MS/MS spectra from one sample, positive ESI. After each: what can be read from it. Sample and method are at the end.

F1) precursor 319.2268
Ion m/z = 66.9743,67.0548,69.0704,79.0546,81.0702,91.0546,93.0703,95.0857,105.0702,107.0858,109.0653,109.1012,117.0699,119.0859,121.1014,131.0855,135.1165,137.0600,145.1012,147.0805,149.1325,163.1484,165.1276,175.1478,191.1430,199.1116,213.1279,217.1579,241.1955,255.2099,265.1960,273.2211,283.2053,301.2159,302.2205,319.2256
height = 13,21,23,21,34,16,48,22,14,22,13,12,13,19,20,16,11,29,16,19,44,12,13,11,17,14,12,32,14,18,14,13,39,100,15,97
assignment = -,C5H7+,C5H9+,C6H7+,C6H9+,C7H7+,C7H9+,C7H11+,C8H9+,C8H11+,C7H9O+,C8H13+,C9H9+,C9H11+,C9H13+ (C11H18O3 lost),C10H11+ (C10H20O3 lost),C10H15+ (C10H16O3 lost),C8H9O2+ (C12H22O lost),C11H13+ (C9H18O3 lost),C10H11O+ (C10H20O2 lost),C11H17+ (C9H14O3 lost),C12H19+ (C8H12O3 lost),C11H17O+ (C9H14O2 lost),C13H19+ (C7H12O3 lost),C13H19O+ (C7H12O2 lost),-,-,-,C18H25+ (C2H6O3 lost),-,C20H25+ (3 H2O lost),C19H29O+ (CH2O2 lost),C20H27O+ (2 H2O lost),C20H29O2+ (H2O lost),-,C20H31O3+ precursor
-> Composition C20H31O3+; not identified further. tR 1227 s.

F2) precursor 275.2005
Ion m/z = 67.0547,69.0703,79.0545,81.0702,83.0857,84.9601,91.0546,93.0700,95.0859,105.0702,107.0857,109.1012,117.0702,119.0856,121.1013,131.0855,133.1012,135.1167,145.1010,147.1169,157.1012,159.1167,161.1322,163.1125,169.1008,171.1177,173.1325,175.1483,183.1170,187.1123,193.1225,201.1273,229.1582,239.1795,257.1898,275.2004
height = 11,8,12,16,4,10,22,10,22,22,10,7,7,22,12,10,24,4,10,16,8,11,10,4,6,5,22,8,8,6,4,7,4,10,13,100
assignment = C5H7+,C5H9+,C6H7+ (C12H20O2 lost),C6H9+ (C12H18O2 lost),C6H11+ (C12H16O2 lost),-,C7H7+ (C11H20O2 lost),C7H9+ (C11H18O2 lost),C7H11+ (C11H16O2 lost),C8H9+ (C10H18O2 lost),C8H11+ (C10H16O2 lost),C8H13+ (C10H14O2 lost),C9H9+ (C9H18O2 lost),C9H11+ (C9H16O2 lost),C9H13+ (C9H14O2 lost),C10H11+ (C8H16O2 lost),C10H13+ (C8H14O2 lost),C10H15+ (C8H12O2 lost),C11H13+ (C7H14O2 lost),C11H15+ (C7H12O2 lost),C12H13+ (C6H14O2 lost),C12H15+ (C6H12O2 lost),C12H17+ (C6H10O2 lost),C11H15O+ (C7H12O lost),-,C13H15+ (C5H12O2 lost),C13H17+ (C5H10O2 lost),C13H19+ (C5H8O2 lost),-,C13H15O+ (C5H12O lost),C12H17O2+ (C6H10 lost),C14H17O+ (C4H10O lost),C16H21O+ (C2H6O lost),C18H23+ (2 H2O lost),C18H25O+ (H2O lost),C18H27O2+ precursor
-> Composition C18H27O2+; not identified further. Likely class: Fatty Acyls. tR 1228 s.

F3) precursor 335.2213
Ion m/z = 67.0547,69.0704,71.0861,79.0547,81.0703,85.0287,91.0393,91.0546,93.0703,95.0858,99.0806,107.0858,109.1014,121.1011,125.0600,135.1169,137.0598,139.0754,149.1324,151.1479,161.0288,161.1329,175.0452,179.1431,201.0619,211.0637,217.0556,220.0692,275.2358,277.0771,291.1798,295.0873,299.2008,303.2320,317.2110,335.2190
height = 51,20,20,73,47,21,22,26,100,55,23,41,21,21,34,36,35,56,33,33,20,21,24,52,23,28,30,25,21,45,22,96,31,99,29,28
assignment = C5H7+,C5H9+,C5H11+,C6H7+,C6H9+,C4H5O2+,C3H7O3+,C7H7+,C7H9+,C7H11+,C6H11O+,C8H11+,C8H13+,C9H13+,C7H9O2+,C10H15+,C8H9O2+ (C12H22O2 lost),C8H11O2+ (C12H20O2 lost),C11H17+ (C9H14O4 lost),C11H19+ (C9H12O4 lost),-,C12H17+ (C8H14O4 lost),-,C12H19O+ (C8H12O3 lost),-,-,-,-,-,-,-,-,C20H27O2+ (2 H2O lost),-,C20H29O3+ (H2O lost),C20H31O4+ precursor
-> Composition C20H31O4+; not identified further. tR 1230 s.

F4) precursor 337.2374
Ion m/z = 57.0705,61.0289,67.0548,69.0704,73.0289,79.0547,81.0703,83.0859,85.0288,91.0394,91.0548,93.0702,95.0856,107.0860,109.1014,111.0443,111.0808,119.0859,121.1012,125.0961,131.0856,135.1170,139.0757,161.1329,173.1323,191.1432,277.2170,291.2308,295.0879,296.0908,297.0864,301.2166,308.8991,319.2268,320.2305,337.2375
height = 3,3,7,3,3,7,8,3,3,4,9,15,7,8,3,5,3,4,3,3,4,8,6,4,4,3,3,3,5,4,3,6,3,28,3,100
assignment = C4H9+,C2H5O2+,C5H7+,C5H9+,C3H5O2+,C6H7+,C6H9+,C6H11+,C4H5O2+,C3H7O3+,C7H7+,C7H9+,C7H11+,C8H11+,C8H13+,C6H7O2+,C7H11O+,C9H11+,C9H13+,C8H13O+,C10H11+,C10H15+,C8H11O2+ (C12H22O2 lost),C12H17+ (C8H16O4 lost),C13H17+ (C7H16O4 lost),C13H19O+ (C7H14O3 lost),C18H29O2+ (C2H4O2 lost),-,-,-,-,C20H29O2+ (2 H2O lost),-,C20H31O3+ (H2O lost),-,C20H33O4+ precursor
-> Composition C20H33O4+; not identified further. tR 1232 s.

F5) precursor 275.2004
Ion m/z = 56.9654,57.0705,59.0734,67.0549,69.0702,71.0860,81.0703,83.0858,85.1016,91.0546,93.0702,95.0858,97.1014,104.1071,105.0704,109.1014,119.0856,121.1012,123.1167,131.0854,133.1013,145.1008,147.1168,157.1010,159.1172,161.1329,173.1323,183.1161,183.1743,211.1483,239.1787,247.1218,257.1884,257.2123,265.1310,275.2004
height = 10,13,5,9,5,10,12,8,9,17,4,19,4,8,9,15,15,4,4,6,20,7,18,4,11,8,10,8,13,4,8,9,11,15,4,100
assignment = -,C4H9+,-,C5H7+,C5H9+,C5H11+,C6H9+ (C12H18O2 lost),C6H11+ (C12H16O2 lost),C6H13+ (C12H14O2 lost),C7H7+ (C11H20O2 lost),C7H9+ (C11H18O2 lost),C7H11+ (C11H16O2 lost),C7H13+ (C11H14O2 lost),-,C8H9+ (C10H18O2 lost),C8H13+ (C10H14O2 lost),C9H11+ (C9H16O2 lost),C9H13+ (C9H14O2 lost),C9H15+ (C9H12O2 lost),C10H11+ (C8H16O2 lost),C10H13+ (C8H14O2 lost),C11H13+ (C7H14O2 lost),C11H15+ (C7H12O2 lost),C12H13+ (C6H14O2 lost),C12H15+ (C6H12O2 lost),C12H17+ (C6H10O2 lost),C13H17+ (C5H10O2 lost),-,C12H23O+ (C6H4O lost),C16H19+ (C2H8O2 lost),-,-,-,-,-,C18H27O2+ precursor
-> Composition C18H27O2+; not identified further. tR 1234 s.

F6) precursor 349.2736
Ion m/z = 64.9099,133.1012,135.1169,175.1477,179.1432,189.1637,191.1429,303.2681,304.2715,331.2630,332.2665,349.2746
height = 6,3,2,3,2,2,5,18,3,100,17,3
assignment = -,-,-,-,-,-,C13H19O+ (C9H18O2 lost),C21H35O+ (CH2O2 lost),-,C22H35O2+ (H2O lost),-,C22H37O3+ precursor
-> Composition C22H37O3+; not identified further. tR 1238 s.

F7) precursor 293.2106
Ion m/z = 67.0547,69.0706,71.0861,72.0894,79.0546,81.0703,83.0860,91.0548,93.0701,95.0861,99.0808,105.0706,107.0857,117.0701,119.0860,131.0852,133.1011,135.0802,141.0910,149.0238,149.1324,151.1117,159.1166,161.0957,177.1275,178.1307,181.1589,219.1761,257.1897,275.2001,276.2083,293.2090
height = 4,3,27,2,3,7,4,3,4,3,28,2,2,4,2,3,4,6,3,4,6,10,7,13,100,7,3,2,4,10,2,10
assignment = C5H7+,C5H9+,C5H11+,-,C6H7+,C6H9+,C6H11+,C7H7+,C7H9+,C7H11+ (C11H18O3 lost),C6H11O+ (C12H18O2 lost),C8H9+ (C10H20O3 lost),C8H11+ (C10H18O3 lost),C9H9+ (C9H20O3 lost),C9H11+ (C9H18O3 lost),C10H11+ (C8H18O3 lost),C10H13+ (C8H16O3 lost),C9H11O+ (C9H18O2 lost),C8H13O2+ (C10H16O lost),-,C11H17+ (C7H12O3 lost),C10H15O+ (C8H14O2 lost),C12H15+ (C6H14O3 lost),C11H13O+ (C7H16O2 lost),C12H17O+ (C6H12O2 lost),-,-,-,-,C18H27O2+ (H2O lost),-,C18H29O3+ precursor
-> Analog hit: FA 18:3;O | [M+H]+ | delta -2.0157 | -H2. Ion C18H29O3+, neutral C18H28O3. Probably two fewer hydrogens (one more ring or double bond); the site is not known. The formula is firmer than the structure. tR 1247 s.

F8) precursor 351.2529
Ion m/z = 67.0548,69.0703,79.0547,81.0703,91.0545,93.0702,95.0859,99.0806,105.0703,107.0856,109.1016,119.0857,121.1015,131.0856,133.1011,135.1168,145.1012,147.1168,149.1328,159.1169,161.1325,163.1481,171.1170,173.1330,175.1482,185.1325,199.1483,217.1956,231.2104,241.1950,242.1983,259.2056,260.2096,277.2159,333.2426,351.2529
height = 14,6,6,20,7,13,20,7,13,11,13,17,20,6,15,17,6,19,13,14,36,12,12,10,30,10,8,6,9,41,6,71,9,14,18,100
assignment = C5H7+,C5H9+,C6H7+,C6H9+,C7H7+,C7H9+,C7H11+,C6H11O+,C8H9+,C8H11+,C8H13+,C9H11+,C9H13+,C10H11+,C10H13+,C10H15+,C11H13+,C11H15+,C11H17+,C12H15+ (C9H20O4 lost),C12H17+ (C9H18O4 lost),C12H19+ (C9H16O4 lost),C13H15+ (C8H20O4 lost),C13H17+ (C8H18O4 lost),C13H19+ (C8H16O4 lost),C14H17+ (C7H18O4 lost),-,C16H25+ (C5H10O4 lost),C17H27+ (C4H8O4 lost),C18H25+ (C3H10O4 lost),-,C18H27O+ (C3H8O3 lost),-,C18H29O2+ (C3H6O2 lost),C21H33O3+ (H2O lost),C21H35O4+ precursor
-> Composition C21H35O4+; not identified further. tR 1248 s.

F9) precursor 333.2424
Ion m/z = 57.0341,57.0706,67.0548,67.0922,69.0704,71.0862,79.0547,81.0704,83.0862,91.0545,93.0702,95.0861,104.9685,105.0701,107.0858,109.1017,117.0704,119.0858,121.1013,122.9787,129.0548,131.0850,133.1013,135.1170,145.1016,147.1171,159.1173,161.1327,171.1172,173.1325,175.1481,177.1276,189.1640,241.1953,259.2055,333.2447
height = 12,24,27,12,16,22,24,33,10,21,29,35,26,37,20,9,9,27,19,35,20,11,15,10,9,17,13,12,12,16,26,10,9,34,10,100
assignment = C3H5O+,C4H9+,C5H7+,-,C5H9+,C5H11+,C6H7+,C6H9+,C6H11+,C7H7+,C7H9+,C7H11+,-,C8H9+,C8H11+,C8H13+,C9H9+,C9H11+,C9H13+,-,C6H9O3+,C10H11+,C10H13+,C10H15+ (C11H18O3 lost),C11H13+ (C10H20O3 lost),C11H15+ (C10H18O3 lost),C12H15+ (C9H18O3 lost),C12H17+ (C9H16O3 lost),C13H15+ (C8H18O3 lost),C13H17+ (C8H16O3 lost),C13H19+ (C8H14O3 lost),C12H17O+ (C9H16O2 lost),C14H21+ (C7H12O3 lost),C18H25+ (C3H8O3 lost),C18H27O+ (C3H6O2 lost),C21H33O3+ precursor
-> Composition C21H33O3+; not identified further. tR 1250 s.

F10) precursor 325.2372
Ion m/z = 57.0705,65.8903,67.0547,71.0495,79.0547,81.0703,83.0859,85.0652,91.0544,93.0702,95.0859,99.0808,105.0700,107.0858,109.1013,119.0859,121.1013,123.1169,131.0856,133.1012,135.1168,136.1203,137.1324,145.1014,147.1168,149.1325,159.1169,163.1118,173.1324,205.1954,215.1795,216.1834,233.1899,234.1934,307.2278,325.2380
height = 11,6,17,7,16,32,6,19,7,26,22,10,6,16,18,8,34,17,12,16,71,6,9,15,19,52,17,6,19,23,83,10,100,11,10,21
assignment = C4H9+,-,C5H7+,C4H7O+,C6H7+,C6H9+,C6H11+,C5H9O+,C7H7+,C7H9+,C7H11+,C6H11O+,C8H9+,C8H11+,C8H13+,C9H11+,C9H13+,C9H15+,C10H11+ (C9H22O4 lost),C10H13+ (C9H20O4 lost),C10H15+ (C9H18O4 lost),-,C10H17+ (C9H16O4 lost),C11H13+ (C8H20O4 lost),C11H15+ (C8H18O4 lost),C11H17+ (C8H16O4 lost),C12H15+ (C7H18O4 lost),C11H15O+ (C8H18O3 lost),C13H17+ (C6H16O4 lost),C15H25+ (C4H8O4 lost),C16H23+ (C3H10O4 lost),-,C16H25O+ (C3H8O3 lost),-,C19H31O3+ (H2O lost),C19H33O4+ precursor
-> Composition C19H33O4+; not identified further. tR 1254 s.

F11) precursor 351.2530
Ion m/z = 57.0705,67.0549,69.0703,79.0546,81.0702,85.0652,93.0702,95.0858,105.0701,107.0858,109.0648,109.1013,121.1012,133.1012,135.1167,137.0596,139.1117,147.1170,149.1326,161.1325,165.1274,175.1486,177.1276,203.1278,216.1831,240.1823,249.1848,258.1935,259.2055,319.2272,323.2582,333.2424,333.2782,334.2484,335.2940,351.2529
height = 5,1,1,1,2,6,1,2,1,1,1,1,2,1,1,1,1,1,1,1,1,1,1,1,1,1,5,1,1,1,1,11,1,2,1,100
assignment = C4H9+,C5H7+,C5H9+,C6H7+,C6H9+,C5H9O+,C7H9+,C7H11+,C8H9+,C8H11+,C7H9O+,C8H13+,C9H13+,C10H13+,C10H15+,C8H9O2+,C9H15O+,C11H15+,C11H17+,C12H17+ (C9H18O4 lost),C11H17O+ (C10H18O3 lost),C13H19+ (C8H16O4 lost),C12H17O+ (C9H18O3 lost),C10H19O4+ (C11H16 lost),-,-,C16H25O2+ (C5H10O2 lost),-,C18H27O+ (C3H8O3 lost),C20H31O3+ (CH4O lost),C20H35O3+ (CO lost),C21H33O3+ (H2O lost),-,-,-,C21H35O4+ precursor
-> Composition C21H35O4+; not identified further. tR 1255 s.

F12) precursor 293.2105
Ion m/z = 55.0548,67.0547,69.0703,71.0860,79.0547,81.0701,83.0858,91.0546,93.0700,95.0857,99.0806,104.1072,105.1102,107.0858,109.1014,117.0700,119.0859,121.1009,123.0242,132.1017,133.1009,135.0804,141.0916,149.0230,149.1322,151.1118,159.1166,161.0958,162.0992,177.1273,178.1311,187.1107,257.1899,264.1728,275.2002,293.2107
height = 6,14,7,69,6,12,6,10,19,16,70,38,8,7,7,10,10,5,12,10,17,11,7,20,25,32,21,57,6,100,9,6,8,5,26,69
assignment = C4H7+,C5H7+,C5H9+,C5H11+,C6H7+,C6H9+,C6H11+,C7H7+,C7H9+,C7H11+ (C11H18O3 lost),C6H11O+ (C12H18O2 lost),-,-,C8H11+ (C10H18O3 lost),C8H13+ (C10H16O3 lost),C9H9+ (C9H20O3 lost),C9H11+ (C9H18O3 lost),C9H13+ (C9H16O3 lost),-,-,C10H13+ (C8H16O3 lost),C9H11O+ (C9H18O2 lost),C8H13O2+ (C10H16O lost),-,C11H17+ (C7H12O3 lost),C10H15O+ (C8H14O2 lost),C12H15+ (C6H14O3 lost),C11H13O+ (C7H16O2 lost),-,C12H17O+ (C6H12O2 lost),-,-,C18H25O+ (2 H2O lost),-,C18H27O2+ (H2O lost),C18H29O3+ precursor
-> Composition C18H29O3+; not identified further. tR 1257 s.

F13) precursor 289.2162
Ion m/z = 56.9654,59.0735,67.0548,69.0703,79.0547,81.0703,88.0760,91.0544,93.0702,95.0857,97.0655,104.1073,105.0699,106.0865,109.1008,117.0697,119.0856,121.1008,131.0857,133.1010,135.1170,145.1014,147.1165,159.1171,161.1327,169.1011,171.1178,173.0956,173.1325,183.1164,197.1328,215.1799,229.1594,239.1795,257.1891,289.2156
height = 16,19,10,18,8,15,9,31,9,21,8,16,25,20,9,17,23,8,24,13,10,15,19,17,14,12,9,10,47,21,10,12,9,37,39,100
assignment = -,-,C5H7+,C5H9+,C6H7+,C6H9+,-,C7H7+ (C12H22O2 lost),C7H9+ (C12H20O2 lost),C7H11+ (C12H18O2 lost),C6H9O+ (C13H20O lost),-,C8H9+ (C11H20O2 lost),-,C8H13+ (C11H16O2 lost),C9H9+ (C10H20O2 lost),C9H11+ (C10H18O2 lost),C9H13+ (C10H16O2 lost),C10H11+ (C9H18O2 lost),C10H13+ (C9H16O2 lost),C10H15+ (C9H14O2 lost),C11H13+ (C8H16O2 lost),C11H15+ (C8H14O2 lost),C12H15+ (C7H14O2 lost),C12H17+ (C7H12O2 lost),-,C13H15+ (C6H14O2 lost),C12H13O+ (C7H16O lost),C13H17+ (C6H12O2 lost),-,-,C16H23+ (C3H6O2 lost),C16H21O+ (C3H8O lost),C18H23+ (CH6O2 lost),-,C19H29O2+ precursor
-> Composition C19H29O2+; not identified further. tR 1260 s.

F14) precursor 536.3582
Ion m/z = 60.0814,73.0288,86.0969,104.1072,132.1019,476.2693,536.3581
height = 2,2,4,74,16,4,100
assignment = -,-,C5H12N+,C5H14NO+,C6H14NO2+,-,C30H50NO7+ precursor
-> Level 4: C30H49NO7 | [M+H]+. tR 1264 s.

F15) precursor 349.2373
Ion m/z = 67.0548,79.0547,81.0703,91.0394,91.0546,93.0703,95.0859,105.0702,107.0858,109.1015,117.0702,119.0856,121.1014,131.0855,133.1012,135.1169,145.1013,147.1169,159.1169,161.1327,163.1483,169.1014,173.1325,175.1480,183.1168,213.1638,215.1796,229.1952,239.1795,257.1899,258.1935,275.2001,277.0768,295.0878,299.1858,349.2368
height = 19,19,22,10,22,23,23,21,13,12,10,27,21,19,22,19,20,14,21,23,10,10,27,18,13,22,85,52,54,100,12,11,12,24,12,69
assignment = C5H7+,C6H7+,C6H9+,C3H7O3+,C7H7+,C7H9+,C7H11+,C8H9+,C8H11+,C8H13+,C9H9+,C9H11+,C9H13+,C10H11+,C10H13+,C10H15+,C11H13+,C11H15+,C12H15+ (C9H18O4 lost),C12H17+ (C9H16O4 lost),C12H19+ (C9H14O4 lost),C13H13+ (C8H20O4 lost),C13H17+ (C8H16O4 lost),C13H19+ (C8H14O4 lost),C14H15+ (C7H18O4 lost),C16H21+ (C5H12O4 lost),C16H23+ (C5H10O4 lost),C17H25+ (C4H8O4 lost),C18H23+ (C3H10O4 lost),C18H25O+ (C3H8O3 lost),-,C18H27O2+ (C3H6O2 lost),-,-,-,C21H33O4+ precursor
-> Composition C21H33O4+; not identified further. tR 1266 s.

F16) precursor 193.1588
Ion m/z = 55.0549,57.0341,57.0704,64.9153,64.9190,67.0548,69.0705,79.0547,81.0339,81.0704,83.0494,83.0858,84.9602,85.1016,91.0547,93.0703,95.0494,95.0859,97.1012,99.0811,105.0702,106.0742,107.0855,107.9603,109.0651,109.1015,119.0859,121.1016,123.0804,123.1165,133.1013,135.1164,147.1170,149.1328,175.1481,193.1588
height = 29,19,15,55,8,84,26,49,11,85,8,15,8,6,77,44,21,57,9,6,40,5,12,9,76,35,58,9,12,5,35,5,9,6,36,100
assignment = C4H7+ (C9H14O lost),C3H5O+ (C10H16 lost),C4H9+ (C9H12O lost),-,-,C5H7+ (C8H14O lost),C5H9+ (C8H12O lost),C6H7+ (C7H14O lost),C5H5O+ (C8H16 lost),C6H9+ (C7H12O lost),C5H7O+ (C8H14 lost),C6H11+ (C7H10O lost),-,C6H13+ (C7H8O lost),C7H7+ (C6H14O lost),C7H9+ (C6H12O lost),C6H7O+ (C7H14 lost),C7H11+ (C6H10O lost),C7H13+ (C6H8O lost),C6H11O+ (C7H10 lost),C8H9+ (C5H12O lost),-,C8H11+ (C5H10O lost),-,C7H9O+ (C6H12 lost),C8H13+ (C5H8O lost),C9H11+ (C4H10O lost),C9H13+ (C4H8O lost),C8H11O+ (C5H10 lost),C9H15+ (C4H6O lost),C10H13+ (C3H8O lost),C10H15+ (C3H6O lost),C11H15+ (C2H6O lost),C11H17+ (C2H4O lost),C13H19+ (H2O lost),C13H21O+ precursor
-> Composition C13H21O+; not identified further. May be an in-source fragment. tR 1266 s.

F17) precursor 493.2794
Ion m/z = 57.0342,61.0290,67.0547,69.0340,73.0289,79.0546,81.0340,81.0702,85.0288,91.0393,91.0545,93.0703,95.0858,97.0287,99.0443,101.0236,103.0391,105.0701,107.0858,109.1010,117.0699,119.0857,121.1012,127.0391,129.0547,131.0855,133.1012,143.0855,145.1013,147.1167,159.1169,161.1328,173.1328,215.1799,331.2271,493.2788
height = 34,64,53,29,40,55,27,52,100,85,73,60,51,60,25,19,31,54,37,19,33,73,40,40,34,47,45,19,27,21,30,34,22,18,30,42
assignment = C3H5O+,C2H5O2+,C5H7+,C4H5O+,C3H5O2+,C6H7+,C5H5O+,C6H9+,C4H5O2+,C3H7O3+,C7H7+,C7H9+,C7H11+,C5H5O2+,C5H7O2+,C4H5O3+,C4H7O3+,C8H9+,C8H11+,C8H13+,C9H9+,C9H11+,C9H13+,C6H7O3+,C6H9O3+,C10H11+,C10H13+,C11H11+,C11H13+,C11H15+,C12H15+,C12H17+,C13H17+,C16H23+,C21H31O3+ (C6H10O5 lost),C27H41O8+ precursor
-> Composition C27H41O8+; not identified further. tR 1267 s.

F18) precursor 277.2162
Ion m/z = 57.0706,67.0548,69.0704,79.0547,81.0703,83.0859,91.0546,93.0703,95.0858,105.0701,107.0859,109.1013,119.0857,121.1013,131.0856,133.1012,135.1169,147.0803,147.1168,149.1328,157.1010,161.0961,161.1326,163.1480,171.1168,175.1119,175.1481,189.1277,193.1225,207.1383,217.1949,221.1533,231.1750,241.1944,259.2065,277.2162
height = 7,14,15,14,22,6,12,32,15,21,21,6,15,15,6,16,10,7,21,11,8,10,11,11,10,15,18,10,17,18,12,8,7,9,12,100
assignment = C4H9+,C5H7+,C5H9+,C6H7+ (C12H22O2 lost),C6H9+ (C12H20O2 lost),C6H11+ (C12H18O2 lost),C7H7+ (C11H22O2 lost),C7H9+ (C11H20O2 lost),C7H11+ (C11H18O2 lost),C8H9+ (C10H20O2 lost),C8H11+ (C10H18O2 lost),C8H13+ (C10H16O2 lost),C9H11+ (C9H18O2 lost),C9H13+ (C9H16O2 lost),C10H11+ (C8H18O2 lost),C10H13+ (C8H16O2 lost),C10H15+ (C8H14O2 lost),C10H11O+ (C8H18O lost),C11H15+ (C7H14O2 lost),C11H17+ (C7H12O2 lost),-,C11H13O+ (C7H16O lost),C12H17+ (C6H12O2 lost),C12H19+ (C6H10O2 lost),-,C12H15O+ (C6H14O lost),C13H19+ (C5H10O2 lost),C13H17O+ (C5H12O lost),C12H17O2+ (C6H12 lost),C13H19O2+ (C5H10 lost),C16H25+ (C2H4O2 lost),C14H21O2+ (C4H8 lost),C16H23O+ (C2H6O lost),-,C18H27O+ (H2O lost),C18H29O2+ precursor
-> Composition C18H29O2+; not identified further. tR 1270 s.

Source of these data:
Sample origin: Pavona decussata
Acquired on: ThermoTM Q-ExactiveTM mass spectrometer
Preparation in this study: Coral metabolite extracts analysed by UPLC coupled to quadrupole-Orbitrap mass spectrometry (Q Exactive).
Sample metadata: material: coral
Dataset: Metabolomics of thermal stress-induced coral blenching
